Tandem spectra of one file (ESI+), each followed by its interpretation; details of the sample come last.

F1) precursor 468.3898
• mz=89.0598 int=100
• mz=85.1013 int=49 C6H13+
• mz=229.2164 int=25 C14H29O2+
• mz=131.1067 int=16 C7H15O2+
• mz=273.2426 int=10
• mz=87.0442 int=8 C4H7O2+
• mz=133.0860 int=7
• mz=83.0857 int=6 C6H11+
• mz=141.1638 int=5 C10H21+
• mz=451.3629 int=5 C24H51O7+ loss of NH3
• mz=177.1125 int=5
• mz=185.1900 int=5 C12H25O+
• mz=99.1168 int=5 C7H15+
• mz=117.0910 int=5 C6H13O2+
• mz=287.2582 int=5
• mz=107.0856 int=4 C8H11+
• mz=85.0649 int=4
• mz=167.1068 int=4
• mz=125.0962 int=4
• mz=95.0856 int=3
• mz=111.0805 int=3
• mz=151.1117 int=3
• mz=149.0963 int=3
• mz=175.1334 int=3
• mz=87.0806 int=3
• mz=81.0701 int=3
• mz=97.1011 int=3
• mz=121.1011 int=3
Identity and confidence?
Ion C24H54NO7+, likely [M+NH4]+ of C24H50O7; structure open. Class: Organooxygen compounds. It comes off at 651 s.

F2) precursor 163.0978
• mz=122.0714 int=100 C6H8N3+ loss of C2H3N
• mz=163.0979 int=95 precursor
• mz=81.0449 int=38 C4H5N2+ loss of C4H6N2
• mz=82.0527 int=37
• mz=123.0791 int=36
• mz=136.0870 int=29 C7H10N3+ loss of HCN
• mz=140.0819 int=23
• mz=97.0761 int=11 C5H9N2+ loss of C3H2N2
• mz=95.0605 int=10 C5H7N2+ loss of C3H4N2
• mz=105.0336 int=4
• mz=121.0762 int=4
• mz=98.0714 int=4
• mz=110.0714 int=3
• mz=146.0714 int=3
• mz=120.0559 int=2
Annotation?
Ion formula C8H11N4+; adduct and structure open. It comes off at 671 s.

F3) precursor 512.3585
• mz=151.1118 int=100
• mz=85.0649 int=92 C5H9O+
• mz=95.0856 int=84 C7H11+
• mz=111.0805 int=77 C7H11O+
• mz=167.1068 int=75
• mz=93.0699 int=75 C7H9+
• mz=107.0856 int=72 C8H11+
• mz=99.0441 int=69 C5H7O2+
• mz=125.0960 int=66
• mz=133.1012 int=66
• mz=121.1012 int=64
• mz=109.0648 int=64 C7H9O+
• mz=123.0805 int=61
• mz=95.0492 int=57 C6H7O+
• mz=149.0962 int=57
• mz=179.1068 int=56 C11H15O2+
• mz=89.0598 int=50
• mz=147.1168 int=49
• mz=207.1382 int=49 C13H19O2+
• mz=81.0701 int=48 C6H9+
• mz=119.0857 int=47 C9H11+
• mz=189.1274 int=47 C13H17O+
• mz=145.1013 int=46
• mz=159.1169 int=45 C12H15+
• mz=317.2108 int=45
• mz=153.0910 int=45
• mz=105.0699 int=44 C8H9+
• mz=109.1013 int=42 C8H13+
Which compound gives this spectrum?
Tentative composition C28H50NO7+. It comes off at 640 s.

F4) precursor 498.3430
• mz=107.0856 int=100 C8H11+
• mz=85.0649 int=80 C5H9O+
• mz=167.1068 int=79
• mz=125.0961 int=79
• mz=109.0649 int=75 C7H9O+
• mz=95.0856 int=73 C7H11+
• mz=151.1118 int=72
• mz=93.0700 int=70 C7H9+
• mz=111.0805 int=69 C7H11O+
• mz=121.1012 int=67
• mz=133.1012 int=63
• mz=183.1019 int=62 C10H15O3+
• mz=123.0805 int=62
• mz=149.0962 int=62
• mz=99.0441 int=60 C5H7O2+
• mz=81.0701 int=54 C6H9+
• mz=95.0493 int=53 C6H7O+
• mz=153.0912 int=50
• mz=127.0754 int=49
• mz=119.0856 int=49 C9H11+
• mz=159.1169 int=48 C12H15+
• mz=165.0912 int=48
• mz=147.1169 int=47
• mz=207.1382 int=45 C13H19O2+
• mz=105.0699 int=42 C8H9+
• mz=123.1169 int=41 C9H15+
• mz=109.1012 int=41 C8H13+
• mz=175.1120 int=40 C12H15O+
What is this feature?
Ion C27H48NO7+, likely [M+NH4]+ of C27H44O7; structure open. It comes off at 628 s.

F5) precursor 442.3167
• mz=207.1381 int=100 C13H19O2+
• mz=107.0856 int=53 C8H11+
• mz=151.1119 int=43
• mz=225.1486 int=41 C13H21O3+
• mz=133.1012 int=39
• mz=93.0699 int=39 C7H9+
• mz=85.0650 int=34 C5H9O+
• mz=393.2647 int=33 C23H37O5+ loss of CH7NO
• mz=95.0856 int=27 C7H11+
• mz=111.0805 int=27 C7H11O+
• mz=109.0649 int=25 C7H9O+
• mz=125.0962 int=24
• mz=167.1068 int=23
• mz=121.0649 int=22
• mz=189.1276 int=22 C13H17O+
• mz=81.0701 int=21 C6H9+
• mz=123.0805 int=20
• mz=97.0649 int=20 C6H9O+
• mz=121.1013 int=19
• mz=99.0441 int=19 C5H7O2+
• mz=195.1379 int=18 C12H19O2+
• mz=109.1012 int=17 C8H13+
• mz=147.1169 int=17
• mz=105.0700 int=17 C8H9+
• mz=209.1536 int=16 C13H21O2+
• mz=119.0856 int=16 C9H11+
• mz=161.1326 int=16 C12H17+
• mz=149.0962 int=15
Which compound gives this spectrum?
Ion C24H44NO6+, likely [M+NH4]+ of C24H40O6; structure open. It comes off at 628 s.

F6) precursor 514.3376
• mz=251.1643 int=100 C15H23O3+
• mz=169.1225 int=71 C10H17O2+
• mz=151.1118 int=57
• mz=183.1018 int=54 C10H15O3+
• mz=133.1012 int=51
• mz=85.0649 int=50 C5H9O+
• mz=167.1068 int=48
• mz=93.0700 int=42 C7H9+
• mz=293.2109 int=40 C18H29O3+
• mz=95.0856 int=37 C7H11+
• mz=107.0855 int=37 C8H11+
• mz=111.0805 int=35 C7H11O+
• mz=125.0962 int=33
• mz=311.2216 int=33 C18H31O4+
• mz=275.2008 int=31 C18H27O2+
• mz=99.0442 int=30 C5H7O2+
• mz=121.1013 int=28
• mz=123.0804 int=28
• mz=109.0650 int=26 C7H9O+
• mz=149.0962 int=25
• mz=153.0911 int=25
• mz=95.0492 int=24 C6H7O+
• mz=109.1013 int=23 C8H13+
• mz=149.1325 int=22 C11H17+
• mz=165.0913 int=22
• mz=233.1538 int=21 C15H21O2+
• mz=81.0701 int=21 C6H9+
• mz=207.1381 int=19 C13H19O2+
Best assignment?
Ion C27H48NO8+, likely [M+NH4]+ of C27H44O8; structure open. It comes off at 637 s.

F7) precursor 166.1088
• mz=125.0823 int=100 C5H9N4+ loss of C2H3N
• mz=166.1091 int=29 precursor
• mz=124.0871 int=28 C6H10N3+ loss of CH2N2
• mz=149.0820 int=16 C7H9N4+ loss of NH3
• mz=107.0606 int=2
What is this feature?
Ion formula C7H12N5+; adduct and structure open. It comes off at 671 s.

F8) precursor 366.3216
• mz=85.1013 int=100 C6H13+
• mz=89.0598 int=87
• mz=349.2951 int=41 C19H41O5+ loss of NH3
• mz=133.0859 int=30
• mz=273.2425 int=16 C16H33O3+ loss of C3H11NO2
• mz=141.1638 int=13 C10H21+
• mz=185.1900 int=12 C12H25O+ loss of C7H19NO4
• mz=83.0857 int=12 C6H11+
• mz=99.1168 int=11 C7H15+
• mz=117.0910 int=9 C6H13O2+
• mz=229.2164 int=9
• mz=87.0441 int=9 C4H7O2+
• mz=103.0754 int=9 C5H11O2+
• mz=209.1383 int=6 C9H21O5+ loss of C10H23N
• mz=191.1277 int=6 C9H19O4+ loss of C10H25NO
• mz=97.1012 int=5 C7H13+
• mz=175.1330 int=4 C9H19O3+ loss of C10H25NO2
• mz=87.0805 int=4
• mz=151.0966 int=4
• mz=147.1016 int=4
• mz=331.2852 int=3
• mz=107.0703 int=3
• mz=135.1016 int=3
• mz=291.2533 int=3
• mz=131.1067 int=3
• mz=156.1385 int=2
• mz=131.0703 int=2
• mz=366.3165 int=2
Which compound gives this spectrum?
Ion C19H44NO5+, likely [M+NH4]+ of C19H40O5; structure open. Class: Organooxygen compounds. It comes off at 640 s.

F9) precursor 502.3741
• mz=89.0598 int=100
• mz=133.0860 int=68
• mz=121.0648 int=66
• mz=165.0912 int=48
• mz=359.2067 int=45 C18H31O7+ loss of C9H21N
• mz=291.2320 int=37
• mz=247.2058 int=26 C17H27O+
• mz=485.3479 int=22 C27H49O7+ loss of NH3
• mz=85.1013 int=21 C6H13+
• mz=167.1068 int=18
• mz=149.0962 int=18
• mz=177.1122 int=16
• mz=209.1173 int=16 C12H17O3+
• mz=147.0805 int=15 C10H11O+
• mz=107.0855 int=15 C8H11+
• mz=93.0700 int=13 C7H9+
• mz=85.0650 int=11 C5H9O+
• mz=87.0442 int=8 C4H7O2+
• mz=121.1011 int=8
• mz=131.0856 int=7
• mz=109.0649 int=7 C7H9O+
• mz=95.0492 int=7 C6H7O+
• mz=135.0805 int=6
• mz=163.1119 int=6 C11H15O+
• mz=95.0856 int=6 C7H11+
• mz=111.0805 int=6 C7H11O+
• mz=163.0754 int=6 C10H11O2+
• mz=125.0960 int=5
Which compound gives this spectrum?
Ion formula C27H52NO7+; adduct and structure open. Class: Benzene and substituted derivatives. It comes off at 647 s.

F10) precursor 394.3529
• mz=195.1228 int=100 C8H19O5+ loss of C13H29N
• mz=89.0598 int=88
• mz=133.0860 int=52
• mz=85.1013 int=11 C6H13+
• mz=151.0966 int=10
• mz=177.1122 int=8
• mz=107.0704 int=6 C4H11O3+
• mz=103.0754 int=4 C5H11O2+
• mz=243.2321 int=4
• mz=377.3263 int=4
• mz=87.0806 int=2
What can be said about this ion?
Ion C21H48NO5+, likely [M+NH4]+ of C21H44O5; structure open. Class: Organooxygen compounds. It comes off at 667 s.
Chance of each structure for C21H44O5 [M+NH4]+: 13% 2-[2-[2-(2-tridecoxyethoxy)ethoxy]ethoxy]ethanol, CCCCCCCCCCCCCOCCOCCOCCOCCO; 6% 2-[2-[2-(2-tridecan-7-yloxyethoxy)ethoxy]ethoxy]ethanol, CCCCCCC(CCCCCC)OCCOCCOCCOCCO; 4% CCCCCCCCCCCC(C)OCCOCCOCCOCCO (in silico); 77% something else

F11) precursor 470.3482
• mz=85.0649 int=100 C5H9O+
• mz=107.0856 int=78 C8H11+
• mz=167.1068 int=66
• mz=125.0962 int=65
• mz=111.0805 int=64 C7H11O+
• mz=95.0856 int=60 C7H11+
• mz=93.0700 int=59 C7H9+
• mz=133.1012 int=56
• mz=123.0805 int=51
• mz=121.1012 int=50
• mz=151.1120 int=48
• mz=81.0701 int=47 C6H9+
• mz=109.0649 int=44 C7H9O+
• mz=109.1013 int=44 C8H13+
• mz=99.0441 int=43 C5H7O2+
• mz=149.0962 int=41
• mz=403.2879 int=40
• mz=147.1169 int=40
• mz=207.1382 int=39 C13H19O2+
• mz=119.0856 int=38 C9H11+
• mz=95.0493 int=38 C6H7O+
• mz=173.1325 int=37 C13H17+
• mz=145.1011 int=37
• mz=183.1018 int=36 C10H15O3+
• mz=159.1170 int=36 C12H15+
• mz=135.1169 int=35 C10H15+
• mz=105.0699 int=34 C8H9+
• mz=209.1537 int=34 C13H21O2+
Which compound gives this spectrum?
Ion C26H48NO6+, likely [M+NH4]+ of C26H44O6; structure open. It comes off at 646 s.

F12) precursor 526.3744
• mz=227.2006 int=100 C14H27O2+
• mz=85.0649 int=94 C5H9O+
• mz=167.1068 int=83
• mz=107.0855 int=79 C8H11+
• mz=125.0962 int=74
• mz=121.1012 int=73
• mz=95.0855 int=73 C7H11+
• mz=151.1119 int=72
• mz=111.0804 int=72 C7H11O+
• mz=133.1012 int=65
• mz=93.0699 int=65 C7H9+
• mz=109.0649 int=63 C7H9O+
• mz=99.0441 int=61 C5H7O2+
• mz=183.1019 int=61 C10H15O3+
• mz=123.0804 int=52
• mz=149.0962 int=49
• mz=165.0913 int=49
• mz=95.0492 int=48 C6H7O+
• mz=169.1225 int=48 C10H17O2+
• mz=159.1171 int=47 C12H15+
• mz=119.0855 int=47 C9H11+
• mz=251.1640 int=46 C15H23O3+
• mz=207.1381 int=46 C13H19O2+
• mz=81.0701 int=45 C6H9+
• mz=109.1013 int=44 C8H13+
• mz=135.0804 int=44
• mz=147.1168 int=43
• mz=153.0910 int=42
Annotation?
Ion C29H52NO7+, likely [M+NH4]+ of C29H48O7; structure open. It comes off at 644 s.

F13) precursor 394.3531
• mz=89.0598 int=100
• mz=195.1228 int=88 C8H19O5+ loss of C13H29N
• mz=377.3263 int=56 C21H45O5+ loss of NH3
• mz=133.0860 int=51
• mz=85.1013 int=32 C6H13+
• mz=394.3485 int=24 precursor
• mz=149.0235 int=15
• mz=177.1122 int=11
• mz=112.0758 int=9
• mz=130.0863 int=9
• mz=151.0965 int=7
• mz=107.0703 int=6 C4H11O3+
• mz=85.0649 int=6 C5H9O+
• mz=81.0700 int=5 C6H9+
• mz=149.0966 int=4
• mz=93.0699 int=4
• mz=107.0854 int=4
• mz=249.1852 int=4
• mz=121.1017 int=4
• mz=99.0806 int=3
• mz=363.3121 int=3
• mz=95.0854 int=3
• mz=83.0856 int=3
• mz=97.1014 int=3
• mz=166.1232 int=3
• mz=211.1333 int=3
• mz=99.1168 int=3
• mz=167.1066 int=3
What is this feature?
Ion C21H48NO5+, likely [M+NH4]+ of C21H44O5; structure open. Class: Organooxygen compounds. It comes off at 659 s.
Chance of each structure for C21H44O5 [M+NH4]+: 13% 2-[2-[2-(2-tridecoxyethoxy)ethoxy]ethoxy]ethanol, CCCCCCCCCCCCCOCCOCCOCCOCCO; 6% 2-[2-[2-(2-tridecan-7-yloxyethoxy)ethoxy]ethoxy]ethanol, CCCCCCC(CCCCCC)OCCOCCOCCOCCO; 4% CCCCCCCCCCCC(C)OCCOCCOCCOCCO (in silico); 77% something else

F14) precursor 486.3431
• mz=93.0700 int=100 C7H9+
• mz=85.0649 int=99 C5H9O+
• mz=133.1013 int=98
• mz=151.1118 int=97
• mz=169.1224 int=95 C10H17O2+
• mz=111.0805 int=93 C7H11O+
• mz=167.1068 int=90
• mz=107.0855 int=88 C8H11+
• mz=125.0961 int=70
• mz=95.0855 int=66 C7H11+
• mz=109.0649 int=62 C7H9O+
• mz=121.1012 int=61
• mz=149.0961 int=61
• mz=99.0441 int=59 C5H7O2+
• mz=95.0492 int=54 C6H7O+
• mz=123.0805 int=54
• mz=207.1381 int=49 C13H19O2+
• mz=81.0701 int=47 C6H9+
• mz=163.1117 int=47 C11H15O+
• mz=119.0855 int=46 C9H11+
• mz=377.0605 int=46
• mz=223.1326 int=44 C13H19O3+
• mz=159.1170 int=42 C12H15+
• mz=233.1538 int=40 C15H21O2+
• mz=209.1534 int=40 C13H21O2+
• mz=105.0699 int=40 C8H9+
• mz=147.1169 int=40
• mz=251.1642 int=38 C15H23O3+
What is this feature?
Ion C26H48NO7+, likely [M+NH4]+ of C26H44O7; structure open. It comes off at 635 s.

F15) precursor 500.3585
• mz=167.1068 int=100
• mz=85.0649 int=91 C5H9O+
• mz=95.0856 int=73 C7H11+
• mz=107.0856 int=69 C8H11+
• mz=133.1014 int=60
• mz=111.0805 int=59 C7H11O+
• mz=151.1120 int=57
• mz=121.1013 int=57
• mz=93.0700 int=56 C7H9+
• mz=125.0962 int=53
• mz=99.0441 int=52 C5H7O2+
• mz=149.0962 int=48
• mz=123.0805 int=47
• mz=169.1226 int=47 C10H17O2+
• mz=109.0649 int=46 C7H9O+
• mz=81.0701 int=44 C6H9+
• mz=95.0492 int=43 C6H7O+
• mz=119.0856 int=41 C9H11+
• mz=251.1643 int=41 C15H23O3+
• mz=207.1381 int=41 C13H19O2+
• mz=147.1168 int=40
• mz=153.0910 int=40
• mz=109.1014 int=39 C8H13+
• mz=105.0699 int=37 C8H9+
• mz=183.1017 int=36 C10H15O3+
• mz=139.1114 int=35 C9H15O+
• mz=145.1012 int=35
• mz=135.1168 int=35 C10H15+
Best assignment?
Ion C27H50NO7+, likely [M+NH4]+ of C27H46O7; structure open. It comes off at 655 s.

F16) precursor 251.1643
• mz=133.1012 int=100
• mz=233.1536 int=98 C15H21O2+ loss of H2O
• mz=93.0699 int=98 C7H9+ loss of C8H14O3
• mz=251.1651 int=94 precursor
• mz=123.0805 int=88
• mz=169.1223 int=86 C10H17O2+ loss of C5H6O
• mz=175.1120 int=83 C12H15O+ loss of C3H8O2
• mz=151.1119 int=72
• mz=99.0441 int=68 C5H7O2+ loss of C10H16O
• mz=85.0649 int=62 C5H9O+ loss of C10H14O2
• mz=107.0856 int=53 C8H11+ loss of C7H12O3
• mz=215.1429 int=51 C15H19O+ loss of 2 H2O
• mz=95.0856 int=50 C7H11+ loss of C8H12O3
• mz=111.0804 int=49 C7H11O+ loss of C8H12O2
• mz=105.0700 int=48 C8H9+ loss of C7H14O3
• mz=109.0649 int=47 C7H9O+ loss of C8H14O2
• mz=125.0962 int=46
• mz=157.1012 int=43 C12H13+ loss of C3H10O3
• mz=173.1330 int=41 C13H17+ loss of C2H6O3
• mz=191.1431 int=38 C13H19O+ loss of C2H4O2
• mz=135.0805 int=38
• mz=81.0701 int=37 C6H9+ loss of C9H14O3
• mz=149.0961 int=37
• mz=95.0492 int=37 C6H7O+ loss of C9H16O2
• mz=147.1170 int=34
• mz=197.1327 int=33 C15H17+ loss of 3 H2O
• mz=145.1008 int=30
• mz=119.0858 int=29 C9H11+ loss of C6H12O3
Which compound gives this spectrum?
Ion formula C15H23O3+; adduct and structure open. It comes off at 671 s.

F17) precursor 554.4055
• mz=319.2267 int=100 C20H31O3+
• mz=173.1326 int=89 C13H17+
• mz=85.0649 int=84 C5H9O+
• mz=99.0441 int=83 C5H7O2+
• mz=133.1012 int=72
• mz=169.1223 int=72 C10H17O2+
• mz=301.2162 int=67 C20H29O2+
• mz=167.1066 int=66
• mz=111.0805 int=63 C7H11O+
• mz=107.0856 int=63 C8H11+
• mz=93.0699 int=60 C7H9+
• mz=109.0648 int=58 C7H9O+
• mz=95.0855 int=57 C7H11+
• mz=293.2109 int=55 C18H29O3+
• mz=125.0961 int=53
• mz=151.1118 int=51
• mz=283.2058 int=50 C20H27O+
• mz=121.1012 int=49
• mz=337.2374 int=49 C20H33O4+
• mz=159.1168 int=45 C12H15+
• mz=145.1012 int=44
• mz=123.0804 int=44
• mz=119.0856 int=41 C9H11+
• mz=147.1169 int=40
• mz=149.0962 int=39
• mz=81.0700 int=37 C6H9+
• mz=153.0910 int=36
• mz=141.0909 int=36 C8H13O2+
Which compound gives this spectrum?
Tentative composition C31H56NO7+. It comes off at 641 s.

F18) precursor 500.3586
• mz=85.0649 int=100 C5H9O+
• mz=107.0856 int=87 C8H11+
• mz=167.1068 int=85
• mz=121.1013 int=74
• mz=93.0700 int=68 C7H9+
• mz=95.0856 int=67 C7H11+
• mz=111.0805 int=64 C7H11O+
• mz=151.1119 int=62
• mz=133.1012 int=62
• mz=125.0961 int=61
• mz=149.0963 int=60
• mz=109.0649 int=58 C7H9O+
• mz=123.0805 int=51
• mz=99.0441 int=50 C5H7O2+
• mz=183.1018 int=49 C10H15O3+
• mz=109.1013 int=48 C8H13+
• mz=81.0701 int=44 C6H9+
• mz=127.0753 int=42
• mz=159.1168 int=42 C12H15+
• mz=251.1642 int=40 C15H23O3+
• mz=293.2112 int=39 C18H29O3+
• mz=95.0493 int=39 C6H7O+
• mz=105.0699 int=39 C8H9+
• mz=139.1119 int=38 C9H15O+
• mz=169.1224 int=38 C10H17O2+
• mz=209.1537 int=37 C13H21O2+
• mz=145.1012 int=37
• mz=153.0912 int=36
Which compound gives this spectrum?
Ion formula C27H50NO7+; adduct and structure open. It comes off at 648 s.

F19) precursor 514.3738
• mz=293.2110 int=100 C18H29O3+
• mz=183.1016 int=79 C10H15O3+
• mz=275.2006 int=77 C18H27O2+
• mz=95.0856 int=73 C7H11+
• mz=311.2220 int=68 C18H31O4+
• mz=149.1327 int=60 C11H17+
• mz=167.1068 int=52
• mz=107.0857 int=49 C8H11+
• mz=85.0649 int=46 C5H9O+
• mz=111.0804 int=43 C7H11O+
• mz=109.1012 int=43 C8H13+
• mz=93.0699 int=38 C7H9+
• mz=121.1011 int=38
• mz=133.1013 int=34
• mz=125.0963 int=30
• mz=101.0597 int=30 C5H9O2+
• mz=149.0959 int=30
• mz=123.0804 int=28
• mz=147.1172 int=27
• mz=159.1170 int=26 C12H15+
• mz=139.0756 int=25 C8H11O2+
• mz=105.0699 int=25 C8H9+
• mz=165.0912 int=25
• mz=153.0910 int=24
• mz=109.0650 int=24 C7H9O+
• mz=207.1380 int=23 C13H19O2+
• mz=99.0440 int=23 C5H7O2+
• mz=151.1118 int=22
Annotation?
Ion C28H52NO7+, likely [M+NH4]+ of C28H48O7; structure open. It comes off at 663 s.

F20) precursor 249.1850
• mz=249.1852 int=100 precursor
• mz=121.1013 int=64
• mz=107.0856 int=53 C8H11+ loss of C8H14O2
• mz=133.1013 int=48
• mz=231.1382 int=48
• mz=93.0700 int=47 C7H9+ loss of C9H16O2
• mz=119.0857 int=42 C9H11+ loss of C7H14O2
• mz=149.0962 int=41
• mz=231.1742 int=38 C16H23O+ loss of H2O
• mz=147.1171 int=38
• mz=95.0856 int=37 C7H11+ loss of C9H14O2
• mz=189.1277 int=36 C13H17O+ loss of C3H8O
• mz=189.1636 int=36 C14H21+ loss of C2H4O2
• mz=109.0648 int=34 C7H9O+ loss of C9H16O
• mz=121.0649 int=31
• mz=105.0698 int=31 C8H9+ loss of C8H16O2
• mz=145.1012 int=31
• mz=203.1793 int=28 C15H23+ loss of CH2O2
• mz=81.0701 int=28 C6H9+ loss of C10H16O2
• mz=161.0962 int=28 C11H13O+ loss of C5H12O
• mz=135.0806 int=27
• mz=191.1064 int=26 C12H15O2+ loss of C4H10
• mz=173.0964 int=25
• mz=109.1014 int=24 C8H13+ loss of C8H12O2
• mz=171.1171 int=24 C13H15+ loss of C3H10O2
• mz=131.0858 int=24
• mz=213.1279 int=24
• mz=95.0492 int=23 C6H7O+ loss of C10H18O
What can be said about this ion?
Ion formula C16H25O2+; adduct and structure open. It comes off at 649 s.

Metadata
Source given for the study: environmental samples
Mass spectrometer: Q Exactive
Study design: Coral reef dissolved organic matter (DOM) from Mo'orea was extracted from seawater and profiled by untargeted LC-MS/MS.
Method: Q Exactive LC-MS/MS, PPL extract
Setting: coral reef, Mo'orea
Material: seawater DOM (PPL extract)
Dataset: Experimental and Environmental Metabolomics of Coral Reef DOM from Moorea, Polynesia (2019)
